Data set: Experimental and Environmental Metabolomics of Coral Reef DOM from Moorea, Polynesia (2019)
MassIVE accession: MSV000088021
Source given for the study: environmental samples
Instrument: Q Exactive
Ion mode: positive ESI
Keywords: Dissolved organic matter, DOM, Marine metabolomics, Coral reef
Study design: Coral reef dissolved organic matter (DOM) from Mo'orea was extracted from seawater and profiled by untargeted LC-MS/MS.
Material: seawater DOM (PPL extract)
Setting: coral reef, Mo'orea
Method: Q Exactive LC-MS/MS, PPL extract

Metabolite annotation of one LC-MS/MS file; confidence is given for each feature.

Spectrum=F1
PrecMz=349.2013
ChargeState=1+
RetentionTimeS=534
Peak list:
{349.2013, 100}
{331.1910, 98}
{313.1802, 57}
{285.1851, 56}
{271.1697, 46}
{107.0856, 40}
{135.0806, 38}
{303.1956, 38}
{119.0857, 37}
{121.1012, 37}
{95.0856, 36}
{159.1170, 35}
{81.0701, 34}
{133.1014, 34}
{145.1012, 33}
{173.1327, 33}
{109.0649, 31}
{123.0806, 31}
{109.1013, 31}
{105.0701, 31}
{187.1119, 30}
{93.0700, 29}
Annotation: Composition C20H29O5+; not identified further.
Peak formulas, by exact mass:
- 81.0701 = C6H9+
- 93.0700 = C7H9+
- 95.0856 = C7H11+
- 105.0701 = C8H9+
- 107.0856 = C8H11+
- 109.0649 = C7H9O+
- 109.1013 = C8H13+
- 119.0857 = C9H11+
- 121.1012 = C9H13+
- 123.0806 = C8H11O+
- 133.1014 = C10H13+
- 135.0806 = C9H11O+
- 145.1012 = C11H13+
- 159.1170 = C12H15+ loss of C8H14O5
- 173.1327 = C13H17+ loss of C7H12O5
- 187.1119 = C13H15O+ loss of C7H14O4
- 271.1697 = C18H23O2+ loss of C2H6O3
- 285.1851 = C19H25O2+ loss of CH2O2 + H2O
- 303.1956 = C19H27O3+ loss of CH2O2
- 313.1802 = C20H25O3+ loss of 2 H2O
- 331.1910 = C20H27O4+ loss of H2O
- 349.2013 = C20H29O5+ (precursor)

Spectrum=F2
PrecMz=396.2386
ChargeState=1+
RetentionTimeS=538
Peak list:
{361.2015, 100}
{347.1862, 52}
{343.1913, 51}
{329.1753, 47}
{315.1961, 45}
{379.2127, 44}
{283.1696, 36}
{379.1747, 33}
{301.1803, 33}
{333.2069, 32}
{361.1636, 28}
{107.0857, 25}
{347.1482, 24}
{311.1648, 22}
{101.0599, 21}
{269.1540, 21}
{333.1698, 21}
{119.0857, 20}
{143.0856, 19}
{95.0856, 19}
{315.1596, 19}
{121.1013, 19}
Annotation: C21H34NO6+; most likely C21H30O6 as [M+NH4]+. No structure assigned.
Peak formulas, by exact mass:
- 95.0856 = C7H11+
- 101.0599 = C5H9O2+
- 107.0857 = C8H11+
- 119.0857 = C9H11+
- 121.1013 = C9H13+
- 143.0856 = C11H11+
- 269.1540 = C18H21O2+ loss of C3H13NO4
- 283.1696 = C19H23O2+ loss of C2H11NO4
- 301.1803 = C19H25O3+ loss of C2H9NO3
- 311.1648 = C20H23O3+ loss of CH11NO3
- 315.1596 = C19H23O4+ loss of C2H11NO2
- 315.1961 = C20H27O3+ loss of CH7NO3
- 329.1753 = C20H25O4+ loss of CH9NO2
- 333.1698 = C19H25O5+ loss of C2H9NO
- 333.2069 = C20H29O4+ loss of CH5NO2
- 343.1913 = C21H27O4+ loss of 2 H2O + NH3
- 347.1862 = C20H27O5+ loss of CH7NO
- 361.2015 = C21H29O5+ loss of H2O + NH3
- 379.2127 = C21H31O6+ loss of NH3

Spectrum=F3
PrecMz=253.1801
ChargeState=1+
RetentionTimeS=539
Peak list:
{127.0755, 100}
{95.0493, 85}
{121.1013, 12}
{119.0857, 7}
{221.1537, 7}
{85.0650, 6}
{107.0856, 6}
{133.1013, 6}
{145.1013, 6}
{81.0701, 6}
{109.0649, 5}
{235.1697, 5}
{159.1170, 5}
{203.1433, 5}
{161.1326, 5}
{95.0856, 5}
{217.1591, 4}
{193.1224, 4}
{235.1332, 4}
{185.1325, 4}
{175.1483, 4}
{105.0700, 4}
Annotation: C15H25O3+; most likely C15H24O3 as [M+H]+. No structure assigned.
Peak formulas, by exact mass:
- 81.0701 = C6H9+ loss of C9H16O3
- 85.0650 = C5H9O+ loss of C10H16O2
- 95.0493 = C6H7O+ loss of C9H18O2
- 95.0856 = C7H11+ loss of C8H14O3
- 105.0700 = C8H9+ loss of C7H16O3
- 107.0856 = C8H11+ loss of C7H14O3
- 109.0649 = C7H9O+ loss of C8H16O2
- 119.0857 = C9H11+ loss of C6H14O3
- 121.1013 = C9H13+ loss of C6H12O3
- 127.0755 = C7H11O2+ loss of C8H14O
- 133.1013 = C10H13+ loss of C5H12O3
- 159.1170 = C12H15+ loss of C3H10O3
- 161.1326 = C12H17+ loss of C3H8O3
- 175.1483 = C13H19+ loss of C2H6O3
- 185.1325 = C14H17+ loss of CH8O3
- 193.1224 = C12H17O2+ loss of C3H8O
- 203.1433 = C14H19O+ loss of CH6O2
- 217.1591 = C15H21O+ loss of 2 H2O
- 221.1537 = C14H21O2+ loss of CH4O
- 235.1697 = C15H23O2+ loss of H2O

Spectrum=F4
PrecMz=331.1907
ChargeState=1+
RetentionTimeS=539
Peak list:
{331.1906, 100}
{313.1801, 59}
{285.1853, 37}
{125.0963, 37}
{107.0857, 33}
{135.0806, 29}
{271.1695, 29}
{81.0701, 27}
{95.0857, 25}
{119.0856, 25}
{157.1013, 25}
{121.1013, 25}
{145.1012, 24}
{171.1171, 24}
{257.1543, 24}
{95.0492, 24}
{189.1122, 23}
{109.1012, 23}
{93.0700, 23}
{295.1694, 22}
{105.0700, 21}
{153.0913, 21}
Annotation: Composition C20H27O4+; not identified further.
Peak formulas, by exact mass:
- 81.0701 = C6H9+
- 93.0700 = C7H9+
- 95.0492 = C6H7O+
- 95.0857 = C7H11+
- 105.0700 = C8H9+
- 107.0857 = C8H11+
- 109.1012 = C8H13+
- 119.0856 = C9H11+
- 121.1013 = C9H13+
- 125.0963 = C8H13O+
- 135.0806 = C9H11O+ loss of C11H16O3
- 145.1012 = C11H13+ loss of C9H14O4
- 153.0913 = C9H13O2+ loss of C11H14O2
- 157.1013 = C12H13+ loss of C8H14O4
- 171.1171 = C13H15+ loss of C7H12O4
- 189.1122 = C9H17O4+ loss of C11H10
- 257.1543 = C17H21O2+ loss of C3H6O2
- 271.1695 = C18H23O2+ loss of C2H4O2
- 285.1853 = C19H25O2+ loss of CH2O2
- 295.1694 = C20H23O2+ loss of 2 H2O
- 313.1801 = C20H25O3+ loss of H2O
- 331.1906 = C20H27O4+ (precursor)

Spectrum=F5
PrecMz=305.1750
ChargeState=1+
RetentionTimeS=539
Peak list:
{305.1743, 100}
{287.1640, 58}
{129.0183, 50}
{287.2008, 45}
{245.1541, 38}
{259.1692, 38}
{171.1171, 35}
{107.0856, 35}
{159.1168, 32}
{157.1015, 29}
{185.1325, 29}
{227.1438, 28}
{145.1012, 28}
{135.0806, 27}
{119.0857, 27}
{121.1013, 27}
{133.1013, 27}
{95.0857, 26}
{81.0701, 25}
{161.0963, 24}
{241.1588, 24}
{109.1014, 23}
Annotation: Composition C18H25O4+; not identified further.
Peak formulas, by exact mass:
- 81.0701 = C6H9+
- 95.0857 = C7H11+
- 107.0856 = C8H11+ loss of C10H14O4
- 109.1014 = C8H13+ loss of C10H12O4
- 119.0857 = C9H11+ loss of C9H14O4
- 121.1013 = C9H13+ loss of C9H12O4
- 129.0183 = C5H5O4+ loss of C13H20
- 133.1013 = C10H13+ loss of C8H12O4
- 135.0806 = C9H11O+ loss of C9H14O3
- 145.1012 = C11H13+ loss of C7H12O4
- 157.1015 = C12H13+ loss of C6H12O4
- 159.1168 = C12H15+ loss of C6H10O4
- 161.0963 = C11H13O+ loss of C7H12O3
- 171.1171 = C13H15+ loss of C5H10O4
- 185.1325 = C14H17+ loss of C4H8O4
- 227.1438 = C16H19O+ loss of C2H6O3
- 241.1588 = C17H21O+ loss of CH2O2 + H2O
- 245.1541 = C16H21O2+ loss of C2H4O2
- 259.1692 = C17H23O2+ loss of CH2O2
- 287.1640 = C18H23O3+ loss of H2O
- 305.1743 = C18H25O4+ (precursor)

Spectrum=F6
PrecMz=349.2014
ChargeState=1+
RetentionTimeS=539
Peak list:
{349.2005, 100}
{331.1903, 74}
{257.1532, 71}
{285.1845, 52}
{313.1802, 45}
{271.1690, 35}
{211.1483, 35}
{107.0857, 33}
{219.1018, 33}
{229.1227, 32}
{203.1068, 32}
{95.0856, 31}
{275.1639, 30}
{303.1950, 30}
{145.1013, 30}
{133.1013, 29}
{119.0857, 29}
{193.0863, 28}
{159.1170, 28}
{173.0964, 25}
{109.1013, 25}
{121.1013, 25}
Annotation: C20H29O5+; most likely C20H28O5 as [M+H]+. No structure assigned.
Peak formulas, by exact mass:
- 95.0856 = C7H11+
- 107.0857 = C8H11+
- 109.1013 = C8H13+
- 119.0857 = C9H11+
- 121.1013 = C9H13+
- 133.1013 = C10H13+
- 145.1013 = C11H13+
- 159.1170 = C12H15+ loss of C8H14O5
- 173.0964 = C12H13O+ loss of C8H16O4
- 193.0863 = C11H13O3+ loss of C9H16O2
- 203.1068 = C13H15O2+ loss of C7H14O3
- 211.1483 = C16H19+ loss of C4H10O5
- 219.1018 = C13H15O3+ loss of C7H14O2
- 229.1227 = C15H17O2+ loss of C5H12O3
- 257.1532 = C17H21O2+ loss of C3H8O3
- 271.1690 = C18H23O2+ loss of C2H6O3
- 275.1639 = C17H23O3+ loss of C3H6O2
- 285.1845 = C19H25O2+ loss of CH2O2 + H2O
- 303.1950 = C19H27O3+ loss of CH2O2
- 313.1802 = C20H25O3+ loss of 2 H2O
- 331.1903 = C20H27O4+ loss of H2O
- 349.2005 = C20H29O5+ (precursor)

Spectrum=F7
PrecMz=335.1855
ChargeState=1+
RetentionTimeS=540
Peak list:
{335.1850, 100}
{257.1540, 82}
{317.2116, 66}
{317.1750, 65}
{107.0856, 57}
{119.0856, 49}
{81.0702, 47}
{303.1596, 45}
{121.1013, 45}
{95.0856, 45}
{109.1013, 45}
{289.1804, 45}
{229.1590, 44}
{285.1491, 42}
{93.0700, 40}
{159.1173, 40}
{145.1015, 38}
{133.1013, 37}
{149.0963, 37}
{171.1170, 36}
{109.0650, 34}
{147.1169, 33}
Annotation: Composition C19H27O5+; not identified further.
Peak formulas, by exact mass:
- 81.0702 = C6H9+
- 93.0700 = C7H9+
- 95.0856 = C7H11+
- 107.0856 = C8H11+
- 109.0650 = C7H9O+
- 109.1013 = C8H13+
- 119.0856 = C9H11+
- 121.1013 = C9H13+
- 133.1013 = C10H13+
- 145.1015 = C11H13+ loss of C8H14O5
- 147.1169 = C11H15+ loss of C8H12O5
- 149.0963 = C10H13O+ loss of C9H14O4
- 159.1173 = C12H15+ loss of C7H12O5
- 171.1170 = C13H15+ loss of C6H12O5
- 229.1590 = C16H21O+ loss of C3H6O4
- 257.1540 = C17H21O2+ loss of C2H6O3
- 285.1491 = C18H21O3+ loss of CH6O2
- 289.1804 = C18H25O3+ loss of CH2O2
- 303.1596 = C18H23O4+ loss of CH4O
- 317.1750 = C19H25O4+ loss of H2O
- 335.1850 = C19H27O5+ (precursor)

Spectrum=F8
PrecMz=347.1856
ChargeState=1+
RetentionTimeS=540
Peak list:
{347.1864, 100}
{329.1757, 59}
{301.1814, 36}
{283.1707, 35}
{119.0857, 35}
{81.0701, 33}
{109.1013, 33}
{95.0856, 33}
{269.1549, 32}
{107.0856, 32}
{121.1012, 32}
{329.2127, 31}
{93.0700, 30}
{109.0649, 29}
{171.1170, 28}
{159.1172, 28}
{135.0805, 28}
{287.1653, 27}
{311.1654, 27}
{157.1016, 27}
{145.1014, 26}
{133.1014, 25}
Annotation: Composition C20H27O5+; not identified further.
Peak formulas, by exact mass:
- 81.0701 = C6H9+
- 93.0700 = C7H9+
- 95.0856 = C7H11+
- 107.0856 = C8H11+
- 109.0649 = C7H9O+
- 109.1013 = C8H13+
- 119.0857 = C9H11+
- 121.1012 = C9H13+
- 133.1014 = C10H13+
- 135.0805 = C9H11O+
- 145.1014 = C11H13+
- 157.1016 = C12H13+ loss of C8H14O5
- 159.1172 = C12H15+ loss of C8H12O5
- 171.1170 = C13H15+ loss of C7H12O5
- 269.1549 = C18H21O2+ loss of C2H6O3
- 287.1653 = C18H23O3+ loss of C2H4O2
- 311.1654 = C20H23O3+ loss of 2 H2O
- 329.1757 = C20H25O4+ loss of H2O
- 347.1864 = C20H27O5+ (precursor)

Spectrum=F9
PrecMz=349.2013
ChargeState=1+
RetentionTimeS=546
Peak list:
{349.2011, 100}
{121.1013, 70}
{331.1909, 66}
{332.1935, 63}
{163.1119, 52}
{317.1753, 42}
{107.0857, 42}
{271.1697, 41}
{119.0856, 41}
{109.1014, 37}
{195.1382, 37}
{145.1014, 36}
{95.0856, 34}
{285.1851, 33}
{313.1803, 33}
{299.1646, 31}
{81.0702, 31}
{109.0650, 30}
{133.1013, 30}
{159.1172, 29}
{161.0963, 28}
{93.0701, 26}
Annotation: Composition C20H29O5+; not identified further.
Peak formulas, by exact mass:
- 81.0702 = C6H9+
- 93.0701 = C7H9+
- 95.0856 = C7H11+
- 107.0857 = C8H11+
- 109.0650 = C7H9O+
- 109.1014 = C8H13+
- 119.0856 = C9H11+
- 121.1013 = C9H13+
- 133.1013 = C10H13+
- 145.1014 = C11H13+
- 159.1172 = C12H15+ loss of C8H14O5
- 161.0963 = C11H13O+ loss of C9H16O4
- 163.1119 = C11H15O+ loss of C9H14O4
- 195.1382 = C12H19O2+ loss of C8H10O3
- 271.1697 = C18H23O2+ loss of C2H6O3
- 285.1851 = C19H25O2+ loss of CH2O2 + H2O
- 299.1646 = C19H23O3+ loss of CH6O2
- 313.1803 = C20H25O3+ loss of 2 H2O
- 317.1753 = C19H25O4+ loss of CH4O
- 331.1909 = C20H27O4+ loss of H2O
- 349.2011 = C20H29O5+ (precursor)

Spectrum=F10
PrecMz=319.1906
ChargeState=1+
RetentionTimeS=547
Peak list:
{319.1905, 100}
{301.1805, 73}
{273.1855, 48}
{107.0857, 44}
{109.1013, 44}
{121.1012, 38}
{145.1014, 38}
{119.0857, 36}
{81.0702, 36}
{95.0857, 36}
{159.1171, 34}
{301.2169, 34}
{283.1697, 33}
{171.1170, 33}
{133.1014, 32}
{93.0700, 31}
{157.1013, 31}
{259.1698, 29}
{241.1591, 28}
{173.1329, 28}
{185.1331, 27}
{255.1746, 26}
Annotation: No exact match. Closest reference: 3,8,12,16-tetramethyl-7,18-dioxatricyclo[13.3.0.06,8]octadeca-2,11,15-trien-17-one, CC1=CCCC2(C)OC2CCC(C)=CC2OC(=O)C(C)=C2CC1 ([M+H]+ 317.2111), shifted by +1.9793 (+O -CH2). 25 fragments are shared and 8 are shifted. That gives C19H26O4 ([M+H]+). The formula is firmer than the structure.
Peak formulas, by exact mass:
- 81.0702 = C6H9+
- 93.0700 = C7H9+
- 95.0857 = C7H11+
- 107.0857 = C8H11+
- 109.1013 = C8H13+
- 119.0857 = C9H11+
- 121.1012 = C9H13+ loss of C10H14O4
- 133.1014 = C10H13+ loss of C9H14O4
- 145.1014 = C11H13+ loss of C8H14O4
- 157.1013 = C12H13+ loss of C7H14O4
- 159.1171 = C12H15+ loss of C7H12O4
- 171.1170 = C13H15+ loss of C6H12O4
- 173.1329 = C13H17+ loss of C6H10O4
- 185.1331 = C14H17+ loss of C5H10O4
- 241.1591 = C17H21O+ loss of C2H6O3
- 255.1746 = C18H23O+ loss of CH2O2 + H2O
- 259.1698 = C17H23O2+ loss of C2H4O2
- 273.1855 = C18H25O2+ loss of CH2O2
- 283.1697 = C19H23O2+ loss of 2 H2O
- 301.1805 = C19H25O3+ loss of H2O
- 319.1905 = C19H27O4+ (precursor)

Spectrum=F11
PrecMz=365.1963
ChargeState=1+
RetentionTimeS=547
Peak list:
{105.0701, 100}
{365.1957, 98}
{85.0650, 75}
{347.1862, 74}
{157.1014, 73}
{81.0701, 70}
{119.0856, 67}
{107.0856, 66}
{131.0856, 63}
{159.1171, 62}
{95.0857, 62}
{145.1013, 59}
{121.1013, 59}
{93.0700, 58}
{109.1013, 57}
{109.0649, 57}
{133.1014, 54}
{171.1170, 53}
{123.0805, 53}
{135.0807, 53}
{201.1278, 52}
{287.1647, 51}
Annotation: Composition C20H29O6+; not identified further.
Peak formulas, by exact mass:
- 81.0701 = C6H9+
- 85.0650 = C5H9O+
- 93.0700 = C7H9+
- 95.0857 = C7H11+
- 105.0701 = C8H9+
- 107.0856 = C8H11+
- 109.0649 = C7H9O+
- 109.1013 = C8H13+
- 119.0856 = C9H11+
- 121.1013 = C9H13+
- 123.0805 = C8H11O+
- 131.0856 = C10H11+
- 133.1014 = C10H13+
- 135.0807 = C9H11O+
- 145.1013 = C11H13+
- 157.1014 = C12H13+
- 159.1171 = C12H15+
- 171.1170 = C13H15+ loss of C7H14O6
- 201.1278 = C14H17O+ loss of C6H12O5
- 287.1647 = C18H23O3+ loss of C2H6O3
- 347.1862 = C20H27O5+ loss of H2O
- 365.1957 = C20H29O6+ (precursor)

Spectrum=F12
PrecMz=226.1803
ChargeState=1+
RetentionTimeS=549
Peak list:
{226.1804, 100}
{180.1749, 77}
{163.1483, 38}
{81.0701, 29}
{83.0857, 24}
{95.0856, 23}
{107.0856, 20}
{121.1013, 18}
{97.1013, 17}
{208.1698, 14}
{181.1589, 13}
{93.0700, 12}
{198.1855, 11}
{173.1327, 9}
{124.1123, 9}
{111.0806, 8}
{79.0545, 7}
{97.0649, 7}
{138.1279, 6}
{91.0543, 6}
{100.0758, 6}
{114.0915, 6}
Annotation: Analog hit: Brassylic acid | O=C(O)CCCCCCCCCCCC(=O)O | [M+H-H2O]+ | delta -0.9840 | +HN -O. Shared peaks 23, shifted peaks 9. That gives C13H24NO2+. Suggests O replaced by NH (such as acid to amide). Treat the relationship as a lead only.
Peak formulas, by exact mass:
- 79.0545 = C6H7+ loss of C7H17NO2
- 81.0701 = C6H9+ loss of C7H15NO2
- 83.0857 = C6H11+ loss of C7H13NO2
- 91.0543 = C7H7+ loss of C6H17NO2
- 93.0700 = C7H9+ loss of C6H15NO2
- 95.0856 = C7H11+ loss of C6H13NO2
- 97.0649 = C6H9O+ loss of C7H15NO
- 97.1013 = C7H13+ loss of C6H11NO2
- 100.0758 = C5H10NO+ loss of C8H14O
- 107.0856 = C8H11+ loss of C5H13NO2
- 111.0806 = C7H11O+ loss of C6H13NO
- 114.0915 = C6H12NO+ loss of C7H12O
- 121.1013 = C9H13+ loss of C4H11NO2
- 124.1123 = C8H14N+ loss of C5H10O2
- 138.1279 = C9H16N+ loss of C4H8O2
- 163.1483 = C12H19+ loss of CH5NO2
- 173.1327 = C13H17+ loss of 2 H2O + NH3
- 180.1749 = C12H22N+ loss of CH2O2
- 181.1589 = C12H21O+ loss of CH3NO
- 208.1698 = C13H22NO+ loss of H2O
- 226.1804 = C13H24NO2+ (precursor)

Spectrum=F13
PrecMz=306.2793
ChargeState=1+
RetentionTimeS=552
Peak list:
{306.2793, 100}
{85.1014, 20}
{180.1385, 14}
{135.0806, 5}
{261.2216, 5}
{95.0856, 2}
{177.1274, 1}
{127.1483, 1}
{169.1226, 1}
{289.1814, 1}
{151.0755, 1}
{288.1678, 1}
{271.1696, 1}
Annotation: C20H36NO+; most likely C20H35NO as [M+H]+. No structure assigned.
Peak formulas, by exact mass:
- 85.1014 = C6H13+
- 95.0856 = C7H11+
- 127.1483 = C9H19+ loss of C11H17NO
- 135.0806 = C9H11O+ loss of C11H25N
- 177.1274 = C12H17O+ loss of C8H19N
- 180.1385 = C11H18NO+ loss of C9H18
- 261.2216 = C18H29O+ loss of C2H7N
- 306.2793 = C20H36NO+ (precursor)

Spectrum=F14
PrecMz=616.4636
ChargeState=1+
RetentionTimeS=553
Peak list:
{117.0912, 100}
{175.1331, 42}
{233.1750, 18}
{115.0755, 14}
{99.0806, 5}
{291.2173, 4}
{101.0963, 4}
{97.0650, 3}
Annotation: [M+NH4]+ of C30H62O11: PPG (10), CC(O)COC(C)COC(C)COC(C)COC(C)COC(C)COC(C)COC(C)COC(C)COC(C)CO, or an isomer much like it.
Peak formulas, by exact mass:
- 99.0806 = C6H11O+
- 115.0755 = C6H11O2+
- 117.0912 = C6H13O2+
- 175.1331 = C9H19O3+
- 233.1750 = C12H25O4+
- 291.2173 = C15H31O5+
Candidates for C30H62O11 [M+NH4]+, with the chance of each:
- 0.47 PPG (10), CC(O)COC(C)COC(C)COC(C)COC(C)COC(C)COC(C)COC(C)COC(C)COC(C)CO
- 0.10 CC(O)COC(C)COC(C)COC(C)COC(C)COCC(C)OCC(C)OCC(C)OCC(C)OCC(C)O
- 0.43 not listed

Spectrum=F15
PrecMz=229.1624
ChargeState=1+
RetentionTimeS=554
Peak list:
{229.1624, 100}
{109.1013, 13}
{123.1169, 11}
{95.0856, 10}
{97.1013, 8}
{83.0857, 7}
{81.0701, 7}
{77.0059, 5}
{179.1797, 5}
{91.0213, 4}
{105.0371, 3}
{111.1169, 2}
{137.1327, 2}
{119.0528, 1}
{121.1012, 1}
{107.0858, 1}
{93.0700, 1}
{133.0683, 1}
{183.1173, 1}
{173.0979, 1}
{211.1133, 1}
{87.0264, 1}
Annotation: C13H25OS+; most likely C13H24OS as [M+H]+. No structure assigned.
Peak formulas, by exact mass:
- 77.0059 = C2H5OS+ loss of C11H20
- 81.0701 = C6H9+ loss of C7H16OS
- 83.0857 = C6H11+ loss of C7H14OS
- 87.0264 = C4H7S+ loss of C9H18O
- 91.0213 = C3H7OS+ loss of C10H18
- 93.0700 = C7H9+ loss of C6H16OS
- 95.0856 = C7H11+ loss of C6H14OS
- 97.1013 = C7H13+ loss of C6H12OS
- 105.0371 = C4H9OS+ loss of C9H16
- 107.0858 = C8H11+ loss of C5H14OS
- 109.1013 = C8H13+ loss of C5H12OS
- 111.1169 = C8H15+ loss of C5H10OS
- 119.0528 = C5H11OS+ loss of C8H14
- 121.1012 = C9H13+ loss of C4H12OS
- 123.1169 = C9H15+ loss of C4H10OS
- 133.0683 = C6H13OS+ loss of C7H12
- 137.1327 = C10H17+ loss of C3H8OS
- 179.1797 = C13H23+ loss of H2OS
- 229.1624 = C13H25OS+ (precursor)

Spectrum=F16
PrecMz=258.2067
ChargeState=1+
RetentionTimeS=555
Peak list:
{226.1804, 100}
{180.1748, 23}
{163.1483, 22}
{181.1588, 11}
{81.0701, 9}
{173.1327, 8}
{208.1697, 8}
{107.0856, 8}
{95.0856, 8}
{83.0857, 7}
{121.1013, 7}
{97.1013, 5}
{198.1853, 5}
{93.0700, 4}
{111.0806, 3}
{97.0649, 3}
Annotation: Composition C14H28NO3+; not identified further. Likely class: Fatty Acyls.
Peak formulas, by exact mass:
- 81.0701 = C6H9+ loss of C8H19NO3
- 83.0857 = C6H11+ loss of C8H17NO3
- 95.0856 = C7H11+ loss of C7H17NO3
- 97.1013 = C7H13+ loss of C7H15NO3
- 107.0856 = C8H11+ loss of C6H17NO3
- 121.1013 = C9H13+ loss of C5H15NO3
- 163.1483 = C12H19+ loss of C2H9NO3
- 173.1327 = C13H17+ loss of CH11NO3
- 180.1748 = C12H22N+ loss of C2H6O3
- 181.1588 = C12H21O+ loss of C2H7NO2
- 198.1853 = C12H24NO+ loss of C2H4O2
- 208.1697 = C13H22NO+ loss of CH6O2
- 226.1804 = C13H24NO2+ loss of CH4O

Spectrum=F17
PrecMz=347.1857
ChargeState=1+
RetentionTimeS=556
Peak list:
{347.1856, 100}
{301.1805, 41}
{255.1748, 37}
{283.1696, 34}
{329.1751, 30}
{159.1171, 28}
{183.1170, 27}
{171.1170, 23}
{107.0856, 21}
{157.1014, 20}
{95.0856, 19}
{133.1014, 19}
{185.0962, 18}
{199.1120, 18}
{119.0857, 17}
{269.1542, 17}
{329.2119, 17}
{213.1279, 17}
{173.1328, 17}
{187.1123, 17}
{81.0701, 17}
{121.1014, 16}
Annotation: Composition C20H27O5+; not identified further.
Peak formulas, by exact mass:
- 81.0701 = C6H9+
- 95.0856 = C7H11+
- 107.0856 = C8H11+
- 119.0857 = C9H11+
- 121.1014 = C9H13+
- 133.1014 = C10H13+
- 157.1014 = C12H13+ loss of C8H14O5
- 159.1171 = C12H15+ loss of C8H12O5
- 171.1170 = C13H15+ loss of C7H12O5
- 173.1328 = C13H17+ loss of C7H10O5
- 183.1170 = C14H15+ loss of C6H12O5
- 185.0962 = C13H13O+ loss of C7H14O4
- 187.1123 = C13H15O+ loss of C7H12O4
- 199.1120 = C14H15O+ loss of C6H12O4
- 213.1279 = C15H17O+ loss of C5H10O4
- 255.1748 = C18H23O+ loss of C2H4O4
- 269.1542 = C18H21O2+ loss of C2H6O3
- 283.1696 = C19H23O2+ loss of CH2O2 + H2O
- 301.1805 = C19H25O3+ loss of CH2O2
- 329.1751 = C20H25O4+ loss of H2O
- 347.1856 = C20H27O5+ (precursor)

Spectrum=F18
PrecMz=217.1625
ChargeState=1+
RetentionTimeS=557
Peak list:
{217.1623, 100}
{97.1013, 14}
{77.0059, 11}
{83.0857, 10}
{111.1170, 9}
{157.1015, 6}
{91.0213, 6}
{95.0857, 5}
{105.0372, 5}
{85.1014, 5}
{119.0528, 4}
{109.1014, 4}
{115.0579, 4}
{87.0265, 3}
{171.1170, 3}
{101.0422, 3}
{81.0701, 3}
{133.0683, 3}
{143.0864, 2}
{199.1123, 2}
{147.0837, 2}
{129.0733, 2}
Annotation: C12H25OS+; most likely C12H24OS as [M+H]+. No structure assigned.
Peak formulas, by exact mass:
- 77.0059 = C2H5OS+ loss of C10H20
- 81.0701 = C6H9+ loss of C6H16OS
- 83.0857 = C6H11+ loss of C6H14OS
- 85.1014 = C6H13+ loss of C6H12OS
- 87.0265 = C4H7S+ loss of C8H18O
- 91.0213 = C3H7OS+ loss of C9H18
- 95.0857 = C7H11+ loss of C5H14OS
- 97.1013 = C7H13+ loss of C5H12OS
- 101.0422 = C5H9S+ loss of C7H16O
- 105.0372 = C4H9OS+ loss of C8H16
- 109.1014 = C8H13+ loss of C4H12OS
- 111.1170 = C8H15+ loss of C4H10OS
- 115.0579 = C6H11S+ loss of C6H14O
- 119.0528 = C5H11OS+ loss of C7H14
- 129.0733 = C7H13S+ loss of C5H12O
- 133.0683 = C6H13OS+ loss of C6H12
- 147.0837 = C7H15OS+ loss of C5H10
- 217.1623 = C12H25OS+ (precursor)

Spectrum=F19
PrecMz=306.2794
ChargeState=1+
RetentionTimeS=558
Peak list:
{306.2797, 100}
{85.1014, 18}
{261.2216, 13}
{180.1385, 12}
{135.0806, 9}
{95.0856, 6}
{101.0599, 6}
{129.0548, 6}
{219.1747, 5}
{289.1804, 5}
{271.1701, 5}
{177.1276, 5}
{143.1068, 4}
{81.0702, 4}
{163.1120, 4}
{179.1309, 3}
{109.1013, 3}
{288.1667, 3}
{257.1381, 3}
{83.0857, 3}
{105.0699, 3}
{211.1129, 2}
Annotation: Composition C20H36NO+; not identified further.
Peak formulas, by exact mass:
- 81.0702 = C6H9+
- 83.0857 = C6H11+
- 85.1014 = C6H13+
- 95.0856 = C7H11+
- 105.0699 = C8H9+
- 109.1013 = C8H13+ loss of C12H23NO
- 135.0806 = C9H11O+ loss of C11H25N
- 163.1120 = C11H15O+ loss of C9H21N
- 177.1276 = C12H17O+ loss of C8H19N
- 179.1309 = C11H17NO+•
- 180.1385 = C11H18NO+ loss of C9H18
- 219.1747 = C15H23O+ loss of C5H13N
- 261.2216 = C18H29O+ loss of C2H7N
- 306.2797 = C20H36NO+ (precursor)

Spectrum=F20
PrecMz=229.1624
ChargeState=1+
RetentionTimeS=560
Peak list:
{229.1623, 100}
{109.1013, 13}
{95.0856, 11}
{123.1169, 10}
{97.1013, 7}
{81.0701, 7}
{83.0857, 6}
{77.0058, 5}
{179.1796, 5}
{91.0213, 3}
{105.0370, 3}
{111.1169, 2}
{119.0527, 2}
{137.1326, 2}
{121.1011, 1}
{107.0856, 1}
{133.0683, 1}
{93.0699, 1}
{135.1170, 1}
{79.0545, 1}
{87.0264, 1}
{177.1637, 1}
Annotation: Composition C13H25OS+; not identified further.
Peak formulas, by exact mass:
- 77.0058 = C2H5OS+ loss of C11H20
- 79.0545 = C6H7+ loss of C7H18OS
- 81.0701 = C6H9+ loss of C7H16OS
- 83.0857 = C6H11+ loss of C7H14OS
- 87.0264 = C4H7S+ loss of C9H18O
- 91.0213 = C3H7OS+ loss of C10H18
- 93.0699 = C7H9+ loss of C6H16OS
- 95.0856 = C7H11+ loss of C6H14OS
- 97.1013 = C7H13+ loss of C6H12OS
- 105.0370 = C4H9OS+ loss of C9H16
- 107.0856 = C8H11+ loss of C5H14OS
- 109.1013 = C8H13+ loss of C5H12OS
- 111.1169 = C8H15+ loss of C5H10OS
- 119.0527 = C5H11OS+ loss of C8H14
- 121.1011 = C9H13+ loss of C4H12OS
- 123.1169 = C9H15+ loss of C4H10OS
- 133.0683 = C6H13OS+ loss of C7H12
- 135.1170 = C10H15+ loss of C3H10OS
- 137.1326 = C10H17+ loss of C3H8OS
- 177.1637 = C13H21+ loss of H4OS
- 179.1796 = C13H23+ loss of H2OS
- 229.1623 = C13H25OS+ (precursor)

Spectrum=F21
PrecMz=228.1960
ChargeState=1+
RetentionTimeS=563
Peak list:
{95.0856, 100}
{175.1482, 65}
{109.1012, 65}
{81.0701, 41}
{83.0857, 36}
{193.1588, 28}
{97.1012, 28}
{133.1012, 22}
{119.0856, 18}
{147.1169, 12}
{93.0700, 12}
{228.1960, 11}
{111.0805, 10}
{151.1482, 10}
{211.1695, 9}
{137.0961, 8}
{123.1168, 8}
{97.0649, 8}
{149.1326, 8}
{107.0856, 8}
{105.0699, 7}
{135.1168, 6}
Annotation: Composition C13H26NO2+; not identified further. Likely class: Fatty Acyls.
Peak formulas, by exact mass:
- 81.0701 = C6H9+ loss of C7H17NO2
- 83.0857 = C6H11+ loss of C7H15NO2
- 93.0700 = C7H9+ loss of C6H17NO2
- 95.0856 = C7H11+ loss of C6H15NO2
- 97.0649 = C6H9O+ loss of C7H17NO
- 97.1012 = C7H13+ loss of C6H13NO2
- 105.0699 = C8H9+ loss of C5H17NO2
- 107.0856 = C8H11+ loss of C5H15NO2
- 109.1012 = C8H13+ loss of C5H13NO2
- 111.0805 = C7H11O+ loss of C6H15NO
- 119.0856 = C9H11+ loss of C4H15NO2
- 123.1168 = C9H15+ loss of C4H11NO2
- 133.1012 = C10H13+ loss of C3H13NO2
- 135.1168 = C10H15+ loss of C3H11NO2
- 147.1169 = C11H15+ loss of C2H11NO2
- 149.1326 = C11H17+ loss of C2H9NO2
- 151.1482 = C11H19+ loss of C2H7NO2
- 175.1482 = C13H19+ loss of 2 H2O + NH3
- 193.1588 = C13H21O+ loss of H2O + NH3
- 211.1695 = C13H23O2+ loss of NH3
- 228.1960 = C13H26NO2+ (precursor)

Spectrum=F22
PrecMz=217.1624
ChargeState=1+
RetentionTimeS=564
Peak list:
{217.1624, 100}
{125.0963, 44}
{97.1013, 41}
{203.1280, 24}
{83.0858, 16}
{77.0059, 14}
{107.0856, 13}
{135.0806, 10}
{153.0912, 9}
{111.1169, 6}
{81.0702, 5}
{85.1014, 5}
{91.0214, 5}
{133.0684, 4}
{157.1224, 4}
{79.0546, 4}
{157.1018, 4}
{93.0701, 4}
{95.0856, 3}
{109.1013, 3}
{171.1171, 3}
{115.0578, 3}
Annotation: C12H25OS+; most likely C12H24OS as [M+H]+. No structure assigned.
Peak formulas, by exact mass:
- 77.0059 = C2H5OS+ loss of C10H20
- 79.0546 = C6H7+ loss of C6H18OS
- 81.0702 = C6H9+ loss of C6H16OS
- 83.0858 = C6H11+ loss of C6H14OS
- 85.1014 = C6H13+ loss of C6H12OS
- 91.0214 = C3H7OS+ loss of C9H18
- 93.0701 = C7H9+ loss of C5H16OS
- 95.0856 = C7H11+ loss of C5H14OS
- 97.1013 = C7H13+ loss of C5H12OS
- 107.0856 = C8H11+ loss of C4H14OS
- 109.1013 = C8H13+ loss of C4H12OS
- 111.1169 = C8H15+ loss of C4H10OS
- 115.0578 = C6H11S+ loss of C6H14O
- 125.0963 = C8H13O+ loss of C4H12S
- 133.0684 = C6H13OS+ loss of C6H12
- 217.1624 = C12H25OS+ (precursor)

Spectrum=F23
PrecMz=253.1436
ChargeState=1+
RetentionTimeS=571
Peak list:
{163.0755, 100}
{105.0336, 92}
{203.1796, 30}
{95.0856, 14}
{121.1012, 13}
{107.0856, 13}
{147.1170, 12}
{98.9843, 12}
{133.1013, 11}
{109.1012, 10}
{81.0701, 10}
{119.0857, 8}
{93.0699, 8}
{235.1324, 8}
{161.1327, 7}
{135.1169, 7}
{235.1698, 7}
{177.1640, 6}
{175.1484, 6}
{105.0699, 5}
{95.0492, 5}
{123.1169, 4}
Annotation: C14H21O4+; most likely C14H20O4 as [M+H]+. No structure assigned.
Peak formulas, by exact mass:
- 81.0701 = C6H9+ loss of C8H12O4
- 93.0699 = C7H9+ loss of C7H12O4
- 95.0492 = C6H7O+ loss of C8H14O3
- 95.0856 = C7H11+ loss of C7H10O4
- 105.0336 = C7H5O+ loss of C7H16O3
- 105.0699 = C8H9+ loss of C6H12O4
- 107.0856 = C8H11+ loss of C6H10O4
- 109.1012 = C8H13+ loss of C6H8O4
- 119.0857 = C9H11+ loss of C5H10O4
- 121.1012 = C9H13+ loss of C5H8O4
- 123.1169 = C9H15+ loss of C5H6O4
- 133.1013 = C10H13+ loss of C4H8O4
- 135.1169 = C10H15+ loss of C4H6O4
- 147.1170 = C11H15+ loss of C3H6O4
- 161.1327 = C12H17+ loss of C2H4O4
- 163.0755 = C10H11O2+ loss of C4H10O2
- 175.1484 = C13H19+ loss of CH2O4
- 235.1324 = C14H19O3+ loss of H2O
Candidates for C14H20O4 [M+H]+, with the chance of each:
- 0.09 1-(1-methoxypropan-2-yloxy)propan-2-yl benzoate, COCC(C)OCC(C)OC(=O)c1ccccc1
- 0.07 3-(3-methoxypropoxy)propyl benzoate, COCCCOCCCOC(=O)c1ccccc1
- 0.05 2-(2-methoxypropoxy)propyl benzoate, COC(C)COC(C)COC(=O)c1ccccc1
- 0.79 not listed

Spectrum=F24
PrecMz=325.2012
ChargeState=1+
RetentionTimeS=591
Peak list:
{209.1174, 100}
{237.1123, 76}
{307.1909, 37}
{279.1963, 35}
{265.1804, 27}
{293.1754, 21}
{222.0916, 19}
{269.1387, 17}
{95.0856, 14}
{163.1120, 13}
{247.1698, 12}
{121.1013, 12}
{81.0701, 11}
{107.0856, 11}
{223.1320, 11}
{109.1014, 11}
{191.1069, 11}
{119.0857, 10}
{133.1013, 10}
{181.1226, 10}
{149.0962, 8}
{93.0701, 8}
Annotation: Composition C18H29O5+; not identified further.
Peak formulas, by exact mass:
- 81.0701 = C6H9+
- 93.0701 = C7H9+
- 95.0856 = C7H11+
- 107.0856 = C8H11+
- 109.1014 = C8H13+
- 119.0857 = C9H11+
- 121.1013 = C9H13+
- 133.1013 = C10H13+ loss of C8H16O5
- 149.0962 = C10H13O+ loss of C8H16O4
- 163.1120 = C11H15O+ loss of C7H14O4
- 181.1226 = C11H17O2+ loss of C7H12O3
- 191.1069 = C12H15O2+ loss of C6H14O3
- 209.1174 = C12H17O3+ loss of C6H12O2
- 237.1123 = C13H17O4+ loss of C5H12O
- 247.1698 = C16H23O2+ loss of C2H6O3
- 265.1804 = C16H25O3+ loss of C2H4O2
- 269.1387 = C14H21O5+ loss of C4H8
- 279.1963 = C17H27O3+ loss of CH2O2
- 293.1754 = C17H25O4+ loss of CH4O
- 307.1909 = C18H27O4+ loss of H2O

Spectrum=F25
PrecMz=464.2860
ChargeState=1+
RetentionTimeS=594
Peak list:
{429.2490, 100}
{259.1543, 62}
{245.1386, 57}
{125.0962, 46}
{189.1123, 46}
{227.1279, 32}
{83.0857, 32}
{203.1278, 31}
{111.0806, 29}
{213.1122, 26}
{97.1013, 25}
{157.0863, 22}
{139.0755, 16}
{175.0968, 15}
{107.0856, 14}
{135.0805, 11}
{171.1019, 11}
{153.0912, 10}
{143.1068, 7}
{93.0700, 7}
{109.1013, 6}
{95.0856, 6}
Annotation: C22H42NO9+; most likely C22H38O9 as [M+NH4]+. No structure assigned.
Peak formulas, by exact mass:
- 83.0857 = C6H11+
- 93.0700 = C7H9+
- 95.0856 = C7H11+
- 97.1013 = C7H13+
- 107.0856 = C8H11+
- 109.1013 = C8H13+
- 111.0806 = C7H11O+
- 125.0962 = C8H13O+
- 135.0805 = C9H11O+
- 139.0755 = C8H11O2+
- 143.1068 = C8H15O2+
- 153.0912 = C9H13O2+
- 157.0863 = C8H13O3+
- 171.1019 = C9H15O3+
- 175.0968 = C8H15O4+
- 189.1123 = C9H17O4+
- 203.1278 = C10H19O4+
- 213.1122 = C11H17O4+
- 227.1279 = C12H19O4+
- 245.1386 = C12H21O5+
- 259.1543 = C13H23O5+
- 429.2490 = C22H37O8+ loss of H2O + NH3
Candidates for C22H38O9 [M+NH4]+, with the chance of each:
- 0.05 COC(=O)CCCCCCCC(=O)OCC(O)COC(=O)CCCCCCCC(=O)O (in silico)
- 0.04 COC(=O)CCCCCCCC(=O)OC(CO)COC(=O)CCCCCCCC(=O)O (in silico)
- 0.04 COC(=O)CCCCCCCC(=O)OCC(CO)OC(=O)CCCCCCCC(=O)O (in silico)
- 0.87 not listed
